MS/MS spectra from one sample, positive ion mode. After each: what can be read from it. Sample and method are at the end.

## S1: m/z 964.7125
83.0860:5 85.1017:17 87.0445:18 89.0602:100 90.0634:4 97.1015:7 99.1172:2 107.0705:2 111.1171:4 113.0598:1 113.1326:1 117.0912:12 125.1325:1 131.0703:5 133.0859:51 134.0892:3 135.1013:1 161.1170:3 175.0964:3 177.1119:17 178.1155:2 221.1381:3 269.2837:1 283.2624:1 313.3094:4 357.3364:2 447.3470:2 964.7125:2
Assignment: Likely formula C48H98O17 ([M+NH4]+, ion C48H102NO17+). Retention 5.9 min.
Ranked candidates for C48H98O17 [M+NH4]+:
CCCCCCCCCCCCCCCCOCCOCCOCCOCCOCCOCCOCCOCCOCCOCCOCCOCCOCCOCCOCCOCCO (30%)
other (70%)
Annotated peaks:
83.0860 = C6H11+
85.1017 = C6H13+
87.0445 = C4H7O2+
89.0602 = C4H9O2+
97.1015 = C7H13+
117.0912 = C6H13O2+
131.0703 = C6H11O3+
177.1119 = C8H17O4+
964.7125 = C48H102NO17+ (precursor)

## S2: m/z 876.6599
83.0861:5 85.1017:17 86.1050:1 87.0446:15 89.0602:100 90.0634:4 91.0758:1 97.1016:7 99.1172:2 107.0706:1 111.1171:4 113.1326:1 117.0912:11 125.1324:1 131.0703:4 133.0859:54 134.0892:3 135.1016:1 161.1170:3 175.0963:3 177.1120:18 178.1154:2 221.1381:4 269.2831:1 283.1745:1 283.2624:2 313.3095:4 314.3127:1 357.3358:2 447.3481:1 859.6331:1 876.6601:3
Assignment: Likely formula C44H90O15 ([M+NH4]+, ion C44H94NO15+). Retention 5.9 min.
Ranked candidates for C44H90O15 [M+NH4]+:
CCCCCCCCCCCCCCCCOCCOCCOCCOCCOCCOCCOCCOCCOCCOCCOCCOCCOCCOCCO (43%)
other (57%)
Annotated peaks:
83.0861 = C6H11+
85.1017 = C6H13+
87.0446 = C4H7O2+
89.0602 = C4H9O2+
97.1016 = C7H13+
117.0912 = C6H13O2+
131.0703 = C6H11O3+
177.1120 = C8H17O4+
876.6601 = C44H94NO15+ (precursor)

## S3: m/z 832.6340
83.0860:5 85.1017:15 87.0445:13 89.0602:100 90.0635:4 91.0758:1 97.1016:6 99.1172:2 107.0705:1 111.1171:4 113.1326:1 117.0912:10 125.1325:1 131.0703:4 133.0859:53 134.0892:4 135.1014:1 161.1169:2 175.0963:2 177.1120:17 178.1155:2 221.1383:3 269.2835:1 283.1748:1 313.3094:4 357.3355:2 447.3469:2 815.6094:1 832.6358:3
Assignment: Likely formula C42H86O14 ([M+NH4]+, ion C42H90NO14+). Retention 5.9 min.
Ranked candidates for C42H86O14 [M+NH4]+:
CCCCCCCCCCCCCCCCOCCOCCOCCOCCOCCOCCOCCOCCOCCOCCOCCOCCOCCO (30%)
other (70%)
Annotated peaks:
83.0860 = C6H11+
85.1017 = C6H13+
87.0445 = C4H7O2+
89.0602 = C4H9O2+
97.1016 = C7H13+
117.0912 = C6H13O2+
177.1120 = C8H17O4+
832.6358 = C42H90NO14+ (precursor)

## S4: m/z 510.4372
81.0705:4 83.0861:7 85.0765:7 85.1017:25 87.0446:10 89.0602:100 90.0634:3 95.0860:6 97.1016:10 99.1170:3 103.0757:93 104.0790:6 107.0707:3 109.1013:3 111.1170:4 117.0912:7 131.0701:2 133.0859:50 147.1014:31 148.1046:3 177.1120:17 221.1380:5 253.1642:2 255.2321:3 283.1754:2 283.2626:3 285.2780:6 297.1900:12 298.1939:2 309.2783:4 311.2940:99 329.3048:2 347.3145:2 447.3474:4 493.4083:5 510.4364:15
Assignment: Likely formula C27H56O7 ([M+NH4]+, ion C27H60NO7+). Retention 6.0 min.
Ranked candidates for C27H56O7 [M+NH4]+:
CCCCCCCCCCCCCCOCCOCCOCCOCCOCCOCCOC (in silico) (18%)
other (82%)
Annotated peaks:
81.0705 = C6H9+
83.0861 = C6H11+
85.1017 = C6H13+
87.0446 = C4H7O2+
95.0860 = C7H11+
97.1016 = C7H13+
103.0757 = C5H11O2+
111.1170 = C8H15+
117.0912 = C6H13O2+
147.1014 = C7H15O3+
297.1900 = C13H29O7+
493.4083 = C27H57O7+
510.4364 = C27H60NO7+ (precursor)

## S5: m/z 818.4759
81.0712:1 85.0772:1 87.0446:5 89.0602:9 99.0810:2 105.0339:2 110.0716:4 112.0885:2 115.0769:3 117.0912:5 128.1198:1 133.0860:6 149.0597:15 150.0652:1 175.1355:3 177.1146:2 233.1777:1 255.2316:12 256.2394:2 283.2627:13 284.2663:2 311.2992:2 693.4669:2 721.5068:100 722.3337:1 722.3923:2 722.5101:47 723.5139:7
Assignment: No annotation. Retention 6.1 min.

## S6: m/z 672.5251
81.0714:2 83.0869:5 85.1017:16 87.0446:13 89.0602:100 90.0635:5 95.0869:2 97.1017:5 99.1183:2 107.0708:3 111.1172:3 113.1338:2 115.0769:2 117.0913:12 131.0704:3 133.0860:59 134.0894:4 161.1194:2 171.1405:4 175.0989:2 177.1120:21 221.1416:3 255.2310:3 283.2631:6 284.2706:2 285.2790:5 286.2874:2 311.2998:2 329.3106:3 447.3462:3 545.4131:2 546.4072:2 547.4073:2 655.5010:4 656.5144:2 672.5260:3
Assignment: Likely formula C34H70O11 ([M+NH4]+, ion C34H74NO11+). Retention 6.1 min.
Annotated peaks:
85.1017 = C6H13+
87.0446 = C4H7O2+
89.0602 = C4H9O2+
97.1017 = C7H13+
117.0913 = C6H13O2+
177.1120 = C8H17O4+
283.2631 = C18H35O2+
285.2790 = C18H37O2+
672.5260 = C34H74NO11+ (precursor)

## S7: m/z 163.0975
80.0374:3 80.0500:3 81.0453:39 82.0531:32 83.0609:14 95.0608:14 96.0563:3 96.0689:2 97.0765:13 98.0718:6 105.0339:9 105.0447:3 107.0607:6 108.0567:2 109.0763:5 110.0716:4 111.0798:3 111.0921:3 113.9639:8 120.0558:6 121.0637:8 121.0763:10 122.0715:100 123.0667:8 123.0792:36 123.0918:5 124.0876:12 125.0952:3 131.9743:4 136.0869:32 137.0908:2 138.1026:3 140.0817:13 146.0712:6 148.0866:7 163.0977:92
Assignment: Ion formula C8H11N4+; adduct and structure open. Retention 6.2 min.
Annotated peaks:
81.0453 = C4H5N2+
83.0609 = C4H7N2+
95.0608 = C5H7N2+
97.0765 = C5H9N2+
98.0718 = C4H8N3+
107.0607 = C6H7N2+
109.0763 = C6H9N2+
110.0716 = C5H8N3+
120.0558 = C6H6N3+
121.0763 = C7H9N2+
122.0715 = C6H8N3+
123.0667 = C5H7N4+
123.0792 = C6H9N3+•
123.0918 = C7H11N2+
124.0876 = C6H10N3+
136.0869 = C7H10N3+
146.0712 = C8H8N3+
163.0977 = C8H11N4+ (precursor)

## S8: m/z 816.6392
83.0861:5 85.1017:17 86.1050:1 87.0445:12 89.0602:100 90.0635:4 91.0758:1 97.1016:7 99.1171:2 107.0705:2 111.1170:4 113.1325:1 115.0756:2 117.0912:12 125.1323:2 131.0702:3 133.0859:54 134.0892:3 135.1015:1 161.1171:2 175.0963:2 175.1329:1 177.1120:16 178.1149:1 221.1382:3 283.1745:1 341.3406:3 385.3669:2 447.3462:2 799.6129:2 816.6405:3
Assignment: Likely formula C42H86O13 ([M+NH4]+, ion C42H90NO13+). Retention 6.3 min.
Ranked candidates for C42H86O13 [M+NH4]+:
CCCCCCCCCCCCCCCCCCOCCOCCOCCOCCOCCOCCOCCOCCOCCOCCOCCOCCO (30%)
other (70%)
Annotated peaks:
83.0861 = C6H11+
85.1017 = C6H13+
87.0445 = C4H7O2+
89.0602 = C4H9O2+
97.1016 = C7H13+
117.0912 = C6H13O2+
177.1120 = C8H17O4+
816.6405 = C42H90NO13+ (precursor)

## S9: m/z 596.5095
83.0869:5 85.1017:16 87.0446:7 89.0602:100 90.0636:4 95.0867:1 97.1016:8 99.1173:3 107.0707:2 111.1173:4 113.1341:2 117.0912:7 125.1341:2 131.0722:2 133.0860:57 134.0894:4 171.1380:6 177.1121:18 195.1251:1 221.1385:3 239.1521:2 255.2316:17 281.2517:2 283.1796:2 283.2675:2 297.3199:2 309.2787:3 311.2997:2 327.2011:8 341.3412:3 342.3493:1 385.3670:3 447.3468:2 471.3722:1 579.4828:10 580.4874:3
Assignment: Likely formula C32H66O8 ([M+NH4]+, ion C32H70NO8+). Retention 6.3 min.
Ranked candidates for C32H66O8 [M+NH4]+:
CCCCCCCCCCCCCCCCCCOCCOCCOCCOCCOCCOCCOCCO (51%)
other (49%)
Annotated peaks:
85.1017 = C6H13+
87.0446 = C4H7O2+
97.1016 = C7H13+
111.1173 = C8H15+
117.0912 = C6H13O2+
171.1380 = C10H19O2+
255.2316 = C16H31O2+
327.2011 = C14H31O8+
579.4828 = C32H67O8+

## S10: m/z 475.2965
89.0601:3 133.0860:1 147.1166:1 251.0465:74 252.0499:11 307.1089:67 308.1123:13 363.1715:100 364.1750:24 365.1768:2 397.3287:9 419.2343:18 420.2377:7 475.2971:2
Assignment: Likely formula C28H43O4P ([M+H]+, ion C28H44O4P+). Retention 6.5 min.
Ranked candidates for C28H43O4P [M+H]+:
bis(2,4-ditert-butylphenyl) hydrogen phosphate, CC(C)(C)c1ccc(OP(=O)(O)Oc2ccc(C(C)(C)C)cc2C(C)(C)C)c(C(C)(C)C)c1 (30%)
bis(2,6-ditert-butylphenyl) hydrogen phosphate, CC(C)(C)c1cccc(C(C)(C)C)c1OP(=O)(O)Oc1c(C(C)(C)C)cccc1C(C)(C)C (7%)
CC(C)(C)CC(C)(C)c1ccc(OP(=O)(O)Oc2ccc(C(C)(C)CC(C)(C)C)cc2)cc1 (4%)
bis(3,5-ditert-butylphenyl) hydrogen phosphate, CC(C)(C)c1cc(OP(=O)(O)Oc2cc(C(C)(C)C)cc(C(C)(C)C)c2)cc(C(C)(C)C)c1 (3%)
other (56%)
Annotated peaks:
251.0465 = C12H12O4P+
307.1089 = C16H20O4P+
363.1715 = C20H28O4P+
419.2343 = C24H36O4P+
475.2971 = C28H44O4P+ (precursor)

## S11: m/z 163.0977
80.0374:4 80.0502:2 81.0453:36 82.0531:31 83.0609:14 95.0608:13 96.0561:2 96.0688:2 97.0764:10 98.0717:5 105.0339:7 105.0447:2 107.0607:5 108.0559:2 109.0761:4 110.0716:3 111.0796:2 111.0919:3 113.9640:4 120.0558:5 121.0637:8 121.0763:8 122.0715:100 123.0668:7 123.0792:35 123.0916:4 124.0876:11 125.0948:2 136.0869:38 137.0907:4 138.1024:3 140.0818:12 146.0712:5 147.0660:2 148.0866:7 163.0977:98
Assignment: Ion formula C8H11N4+; adduct and structure open. Retention 6.5 min.
Annotated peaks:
81.0453 = C4H5N2+
83.0609 = C4H7N2+
95.0608 = C5H7N2+
97.0764 = C5H9N2+
98.0717 = C4H8N3+
107.0607 = C6H7N2+
120.0558 = C6H6N3+
121.0763 = C7H9N2+
122.0715 = C6H8N3+
123.0668 = C5H7N4+
123.0792 = C6H9N3+•
123.0916 = C7H11N2+
124.0876 = C6H10N3+
136.0869 = C7H10N3+
146.0712 = C8H8N3+
163.0977 = C8H11N4+ (precursor)

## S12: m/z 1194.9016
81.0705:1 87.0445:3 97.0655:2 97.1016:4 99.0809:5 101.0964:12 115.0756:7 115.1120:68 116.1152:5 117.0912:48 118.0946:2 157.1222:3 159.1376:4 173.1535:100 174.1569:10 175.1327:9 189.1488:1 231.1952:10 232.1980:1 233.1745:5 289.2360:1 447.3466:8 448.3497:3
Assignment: Unknown. Retention 6.5 min.

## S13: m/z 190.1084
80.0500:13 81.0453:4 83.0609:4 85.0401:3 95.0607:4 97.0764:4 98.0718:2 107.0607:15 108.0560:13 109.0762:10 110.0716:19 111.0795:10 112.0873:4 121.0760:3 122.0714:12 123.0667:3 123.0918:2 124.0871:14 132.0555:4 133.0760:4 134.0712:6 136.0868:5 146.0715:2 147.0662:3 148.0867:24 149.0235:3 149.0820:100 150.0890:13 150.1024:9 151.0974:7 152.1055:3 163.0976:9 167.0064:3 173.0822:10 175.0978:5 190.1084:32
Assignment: Ion formula C9H12N5+; adduct and structure open. Retention 6.8 min.
Annotated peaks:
80.0500 = C5H6N+
81.0453 = C4H5N2+
95.0607 = C5H7N2+
107.0607 = C6H7N2+
108.0560 = C5H6N3+
109.0762 = C6H9N2+
110.0716 = C5H8N3+
122.0714 = C6H8N3+
124.0871 = C6H10N3+
134.0712 = C7H8N3+
136.0868 = C7H10N3+
148.0867 = C8H10N3+
149.0820 = C7H9N4+
150.1024 = C8H12N3+
151.0974 = C7H11N4+
163.0976 = C8H11N4+
173.0822 = C9H9N4+
190.1084 = C9H12N5+ (precursor)

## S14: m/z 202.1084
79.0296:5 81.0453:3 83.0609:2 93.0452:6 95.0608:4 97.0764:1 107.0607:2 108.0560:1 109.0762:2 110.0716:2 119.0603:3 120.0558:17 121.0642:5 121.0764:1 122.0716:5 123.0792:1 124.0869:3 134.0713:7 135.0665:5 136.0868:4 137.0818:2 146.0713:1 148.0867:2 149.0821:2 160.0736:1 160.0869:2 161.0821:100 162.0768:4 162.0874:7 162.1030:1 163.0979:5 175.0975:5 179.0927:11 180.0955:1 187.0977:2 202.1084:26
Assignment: Ion formula C10H12N5+; adduct and structure open. Retention 6.8 min.
Annotated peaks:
79.0296 = C4H3N2+
93.0452 = C5H5N2+
120.0558 = C6H6N3+
122.0716 = C6H8N3+
134.0713 = C7H8N3+
135.0665 = C6H7N4+
136.0868 = C7H10N3+
161.0821 = C8H9N4+
163.0979 = C8H11N4+
175.0975 = C9H11N4+
202.1084 = C10H12N5+ (precursor)

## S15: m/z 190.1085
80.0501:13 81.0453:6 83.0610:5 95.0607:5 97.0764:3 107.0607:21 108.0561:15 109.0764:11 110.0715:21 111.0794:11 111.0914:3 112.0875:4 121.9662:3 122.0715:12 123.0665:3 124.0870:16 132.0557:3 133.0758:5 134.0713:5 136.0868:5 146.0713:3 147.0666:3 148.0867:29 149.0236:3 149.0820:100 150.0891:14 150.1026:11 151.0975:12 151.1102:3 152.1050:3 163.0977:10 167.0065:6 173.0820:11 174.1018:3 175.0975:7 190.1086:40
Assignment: Ion formula C9H12N5+; adduct and structure open. Retention 7.1 min.
Annotated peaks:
80.0501 = C5H6N+
81.0453 = C4H5N2+
83.0610 = C4H7N2+
95.0607 = C5H7N2+
107.0607 = C6H7N2+
108.0561 = C5H6N3+
109.0764 = C6H9N2+
110.0715 = C5H8N3+
112.0875 = C5H10N3+
122.0715 = C6H8N3+
124.0870 = C6H10N3+
134.0713 = C7H8N3+
136.0868 = C7H10N3+
148.0867 = C8H10N3+
149.0820 = C7H9N4+
150.1026 = C8H12N3+
151.0975 = C7H11N4+
163.0977 = C8H11N4+
173.0820 = C9H9N4+
190.1086 = C9H12N5+ (precursor)

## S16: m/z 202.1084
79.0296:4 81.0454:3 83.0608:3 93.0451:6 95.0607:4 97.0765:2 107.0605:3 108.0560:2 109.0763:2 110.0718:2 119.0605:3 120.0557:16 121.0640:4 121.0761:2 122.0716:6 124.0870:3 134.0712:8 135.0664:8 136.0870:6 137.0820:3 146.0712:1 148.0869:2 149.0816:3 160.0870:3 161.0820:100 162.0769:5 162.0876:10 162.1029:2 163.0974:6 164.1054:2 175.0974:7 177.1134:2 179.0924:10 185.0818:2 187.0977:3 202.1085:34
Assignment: Ion formula C10H12N5+; adduct and structure open. Retention 7.3 min.
Annotated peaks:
79.0296 = C4H3N2+
93.0451 = C5H5N2+
120.0557 = C6H6N3+
122.0716 = C6H8N3+
134.0712 = C7H8N3+
135.0664 = C6H7N4+
136.0870 = C7H10N3+
161.0820 = C8H9N4+
162.0769 = C7H8N5+
163.0974 = C8H11N4+
175.0974 = C9H11N4+
202.1085 = C10H12N5+ (precursor)

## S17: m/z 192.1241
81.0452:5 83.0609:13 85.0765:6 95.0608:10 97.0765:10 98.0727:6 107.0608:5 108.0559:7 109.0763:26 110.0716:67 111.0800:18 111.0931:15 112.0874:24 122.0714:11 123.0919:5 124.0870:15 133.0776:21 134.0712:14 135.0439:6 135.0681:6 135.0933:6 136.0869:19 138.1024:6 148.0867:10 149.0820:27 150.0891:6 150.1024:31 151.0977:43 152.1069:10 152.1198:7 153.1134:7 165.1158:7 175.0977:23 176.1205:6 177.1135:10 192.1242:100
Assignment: Ion formula C9H14N5+; adduct and structure open. Retention 7.3 min.
Annotated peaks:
81.0452 = C4H5N2+
83.0609 = C4H7N2+
85.0765 = C4H9N2+
95.0608 = C5H7N2+
97.0765 = C5H9N2+
107.0608 = C6H7N2+
108.0559 = C5H6N3+
109.0763 = C6H9N2+
110.0716 = C5H8N3+
112.0874 = C5H10N3+
122.0714 = C6H8N3+
123.0919 = C7H11N2+
124.0870 = C6H10N3+
134.0712 = C7H8N3+
136.0869 = C7H10N3+
138.1024 = C7H12N3+
148.0867 = C8H10N3+
149.0820 = C7H9N4+
150.1024 = C8H12N3+
151.0977 = C7H11N4+
153.1134 = C7H13N4+
175.0977 = C9H11N4+
192.1242 = C9H14N5+ (precursor)

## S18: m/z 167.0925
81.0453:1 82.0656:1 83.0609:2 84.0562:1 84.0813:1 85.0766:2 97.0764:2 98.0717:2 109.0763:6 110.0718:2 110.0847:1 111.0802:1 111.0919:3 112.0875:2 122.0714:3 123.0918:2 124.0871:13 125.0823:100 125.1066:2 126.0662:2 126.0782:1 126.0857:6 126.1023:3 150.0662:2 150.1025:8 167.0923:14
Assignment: Likely formula C7H10N4O ([M+H]+, ion C7H11N4O+). Retention 7.3 min.
Ranked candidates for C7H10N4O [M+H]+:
CC(=O)Nc1nc(C)nc(C)n1 (in silico) (6%)
CC(=O)Nc1nnc(C)c(C)n1 (in silico) (5%)
N-[6-(methylamino)pyrimidin-4-yl]acetamide, CNc1cc(NC(C)=O)ncn1 (4%)
other (85%)
Annotated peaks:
109.0763 = C6H9N2+
124.0871 = C6H10N3+
125.0823 = C5H9N4+
167.0923 = C7H11N4O+ (precursor)

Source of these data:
Listed for the study as a whole: Homo sapiens, environmental samples
Instrument: Orbitrap (Q-Exactive)
Study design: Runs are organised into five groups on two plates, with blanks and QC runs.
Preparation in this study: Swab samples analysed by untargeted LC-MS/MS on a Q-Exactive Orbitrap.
Material: swab
Accession: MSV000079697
